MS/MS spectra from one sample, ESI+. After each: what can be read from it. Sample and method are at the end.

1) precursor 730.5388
{184.072, 1.00} [C5H15NO4P+] | {589.530, 0.54} [C35H74O4P+] | {590.523, 0.24} [C34H73NO4P+] | {366.374, 0.17} [C24H48NO+] | {367.395, 0.13} [C25H51O+] | {197.076, 0.13} | {185.073, 0.11} | {730.537, 0.11} [precursor] | {306.281, 0.09} [C20H36NO+] | {153.167, 0.08} | {124.995, 0.07} | {591.545, 0.07} | {284.290, 0.07} | {591.516, 0.07} | {110.108, 0.07} | {592.530, 0.07} | {107.088, 0.07} | {141.167, 0.07} | {341.173, 0.06} | {163.150, 0.06} | {452.346, 0.06} [C23H51NO5P+] | {557.399, 0.06} [C31H58O6P+] | {97.099, 0.06} | {121.082, 0.06} | {198.089, 0.05} [C6H17NO4P+] | {111.113, 0.05} | {575.506, 0.05} [C37H67O4+] | {627.468, 0.05}
Identity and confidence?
[M+H]+ of PC 32:2, C40H76NO8P (rule-based lipid annotation). Retention 8.9 min.

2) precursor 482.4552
{198.223, 1.00} [C13H28N+] | {199.225, 0.17} | {244.227, 0.17} [C14H30NO2+] | {200.223, 0.02} | {245.235, 0.02} | {344.239, 0.01}
What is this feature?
The ion is C30H60NO3+. Confidence 0.94. Retention 9.4 min.

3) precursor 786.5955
{786.587, 1.00} | {184.075, 0.37} | {784.578, 0.22} | {674.454, 0.16} | {675.452, 0.14} | {784.066, 0.06} | {575.501, 0.06} [C37H67O4+] | {673.448, 0.05} | {467.993, 0.05} | {612.122, 0.05} | {353.145, 0.04} | {620.234, 0.04} | {783.655, 0.04} | {215.985, 0.04} | {235.072, 0.04} [C9H16O5P+] | {784.727, 0.04} | {672.563, 0.04} [C39H79NO5P+] | {763.384, 0.04} | {603.362, 0.04} | {386.214, 0.04} | {619.333, 0.04} | {768.461, 0.04} | {361.129, 0.04} | {116.067, 0.04} | {667.530, 0.04} | {678.497, 0.04} | {144.968, 0.04} [C4H2O4P+] | {177.132, 0.04}
Best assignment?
[M+H]+ of PC 36:2, C44H84NO8P (rule-based lipid annotation). Retention 10.0 min.

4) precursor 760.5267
{184.074, 1.00} | {575.490, 0.24} | {575.539, 0.16} [C38H71O3+] | {576.504, 0.09} | {185.080, 0.06} | {226.950, 0.04} | {109.100, 0.04} [C8H13+] | {758.569, 0.03} | {337.254, 0.03} | {239.236, 0.02} | {313.274, 0.02} | {577.551, 0.02} | {216.922, 0.02} | {337.290, 0.02} | {121.101, 0.02} | {301.218, 0.02} | {263.239, 0.02} | {350.279, 0.02} | {186.081, 0.02} | {95.080, 0.02} | {313.301, 0.02} | {577.493, 0.02} | {245.217, 0.02} | {164.010, 0.02} | {127.155, 0.02} | {352.286, 0.02} | {151.147, 0.01} | {125.012, 0.01}
Identity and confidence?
Lipid: PC O-36:8 (C44H74NO7P, [M+H]+). Retention 12.2 min.

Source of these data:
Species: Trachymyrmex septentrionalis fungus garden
Acquired on: maXis
Sample: extract: dichloromethane-methanol 2:1; material: fungus garden; method: reverse phase C18, ESI positive, maXis Q-TOF; latitude and longitude as deposited: 33.08 N, 81.77 W
Dataset: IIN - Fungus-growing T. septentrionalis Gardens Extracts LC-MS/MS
